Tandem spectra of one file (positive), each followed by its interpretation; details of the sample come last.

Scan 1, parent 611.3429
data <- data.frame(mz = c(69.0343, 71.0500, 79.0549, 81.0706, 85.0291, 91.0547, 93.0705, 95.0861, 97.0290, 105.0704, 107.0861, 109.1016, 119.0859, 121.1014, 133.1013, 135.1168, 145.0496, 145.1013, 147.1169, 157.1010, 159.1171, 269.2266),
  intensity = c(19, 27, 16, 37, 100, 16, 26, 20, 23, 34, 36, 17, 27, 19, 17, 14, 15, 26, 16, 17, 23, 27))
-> The ion is C32H51O11+. Likely class: Prenol lipids. CE 27.5.
Peak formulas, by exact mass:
  69.0343 = C4H5O+
  71.0500 = C4H7O+
  79.0549 = C6H7+
  81.0706 = C6H9+
  85.0291 = C4H5O2+
  91.0547 = C7H7+
  93.0705 = C7H9+
  95.0861 = C7H11+
  97.0290 = C5H5O2+
  105.0704 = C8H9+
  107.0861 = C8H11+
  109.1016 = C8H13+
  119.0859 = C9H11+
  121.1014 = C9H13+
  133.1013 = C10H13+
  135.1168 = C10H15+
  145.0496 = C6H9O4+
  145.1013 = C11H13+
  147.1169 = C11H15+
  157.1010 = C12H13+
  159.1171 = C12H15+
  269.2266 = C20H29+

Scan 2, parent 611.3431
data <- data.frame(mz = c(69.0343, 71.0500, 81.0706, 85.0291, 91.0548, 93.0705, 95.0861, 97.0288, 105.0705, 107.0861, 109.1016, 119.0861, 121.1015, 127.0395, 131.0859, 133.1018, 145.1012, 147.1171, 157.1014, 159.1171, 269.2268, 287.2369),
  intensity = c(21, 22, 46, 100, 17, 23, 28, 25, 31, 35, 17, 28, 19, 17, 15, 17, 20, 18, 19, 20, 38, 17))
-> The ion is C32H51O11+. Likely class: Prenol lipids. CE 27.5.
Peak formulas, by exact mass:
  69.0343 = C4H5O+
  71.0500 = C4H7O+
  81.0706 = C6H9+
  85.0291 = C4H5O2+
  91.0548 = C7H7+
  93.0705 = C7H9+
  95.0861 = C7H11+
  97.0288 = C5H5O2+
  105.0705 = C8H9+
  107.0861 = C8H11+
  109.1016 = C8H13+
  119.0861 = C9H11+
  121.1015 = C9H13+
  127.0395 = C6H7O3+
  131.0859 = C10H11+
  133.1018 = C10H13+
  145.1012 = C11H13+
  147.1171 = C11H15+
  157.1014 = C12H13+
  159.1171 = C12H15+
  269.2268 = C20H29+
  287.2369 = C20H31O+

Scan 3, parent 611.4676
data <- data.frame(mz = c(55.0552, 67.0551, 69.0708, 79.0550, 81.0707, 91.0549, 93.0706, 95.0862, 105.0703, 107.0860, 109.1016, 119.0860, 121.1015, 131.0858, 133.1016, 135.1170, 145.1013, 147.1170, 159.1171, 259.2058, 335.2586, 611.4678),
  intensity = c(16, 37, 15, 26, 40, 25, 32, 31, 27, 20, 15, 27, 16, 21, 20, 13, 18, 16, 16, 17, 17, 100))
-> The ion is C39H63O5+. CE 27.5.
Peak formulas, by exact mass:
  55.0552 = C4H7+
  67.0551 = C5H7+
  69.0708 = C5H9+
  79.0550 = C6H7+
  81.0707 = C6H9+
  91.0549 = C7H7+
  93.0706 = C7H9+
  95.0862 = C7H11+
  105.0703 = C8H9+
  107.0860 = C8H11+
  109.1016 = C8H13+
  119.0860 = C9H11+
  121.1015 = C9H13+
  131.0858 = C10H11+
  133.1016 = C10H13+
  135.1170 = C10H15+
  145.1013 = C11H13+
  147.1170 = C11H15+
  159.1171 = C12H15+
  259.2058 = C18H27O+
  335.2586 = C21H35O3+
  611.4678 = C39H63O5+ (precursor)

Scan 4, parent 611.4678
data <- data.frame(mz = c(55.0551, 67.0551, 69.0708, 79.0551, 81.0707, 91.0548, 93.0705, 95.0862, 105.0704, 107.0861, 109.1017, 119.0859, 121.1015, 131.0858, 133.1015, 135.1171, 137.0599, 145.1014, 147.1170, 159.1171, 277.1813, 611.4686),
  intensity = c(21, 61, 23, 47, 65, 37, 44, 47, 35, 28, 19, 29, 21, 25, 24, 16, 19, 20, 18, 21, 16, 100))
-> The ion is C39H63O5+. CE 27.5.
Peak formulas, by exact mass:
  55.0551 = C4H7+
  67.0551 = C5H7+
  69.0708 = C5H9+
  79.0551 = C6H7+
  81.0707 = C6H9+
  91.0548 = C7H7+
  93.0705 = C7H9+
  95.0862 = C7H11+
  105.0704 = C8H9+
  107.0861 = C8H11+
  109.1017 = C8H13+
  119.0859 = C9H11+
  121.1015 = C9H13+
  131.0858 = C10H11+
  133.1015 = C10H13+
  135.1171 = C10H15+
  137.0599 = C8H9O2+
  145.1014 = C11H13+
  147.1170 = C11H15+
  159.1171 = C12H15+
  277.1813 = C17H25O3+
  611.4686 = C39H63O5+ (precursor)

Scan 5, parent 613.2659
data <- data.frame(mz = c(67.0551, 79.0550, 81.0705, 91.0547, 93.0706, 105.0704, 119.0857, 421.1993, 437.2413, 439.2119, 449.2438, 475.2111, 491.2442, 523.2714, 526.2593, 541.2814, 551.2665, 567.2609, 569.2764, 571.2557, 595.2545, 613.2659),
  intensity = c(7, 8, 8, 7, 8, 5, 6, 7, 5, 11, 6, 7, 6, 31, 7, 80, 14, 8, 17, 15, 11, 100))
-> Likely formula C34H36N4O7 ([M+H]+, ion C34H37N4O7+). Likely class: Tetrapyrroles and derivatives. CE 27.5.
Peak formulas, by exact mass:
  67.0551 = C5H7+
  79.0550 = C6H7+
  81.0705 = C6H9+
  91.0547 = C7H7+
  93.0706 = C7H9+
  105.0704 = C8H9+
  119.0857 = C9H11+
  421.1993 = C21H29N2O7+
  439.2119 = C26H31O6+
  449.2438 = C27H33N2O4+
  523.2714 = C32H35N4O3+
  526.2593 = C33H36NO5+
  541.2814 = C32H37N4O4+
  551.2665 = C33H35N4O4+
  567.2609 = C33H35N4O5+
  569.2764 = C33H37N4O5+
  571.2557 = C32H35N4O6+
  613.2659 = C34H37N4O7+ (precursor)

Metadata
Source given for the study: Lycium chinense
Acquired on: Q Exactive
Dataset: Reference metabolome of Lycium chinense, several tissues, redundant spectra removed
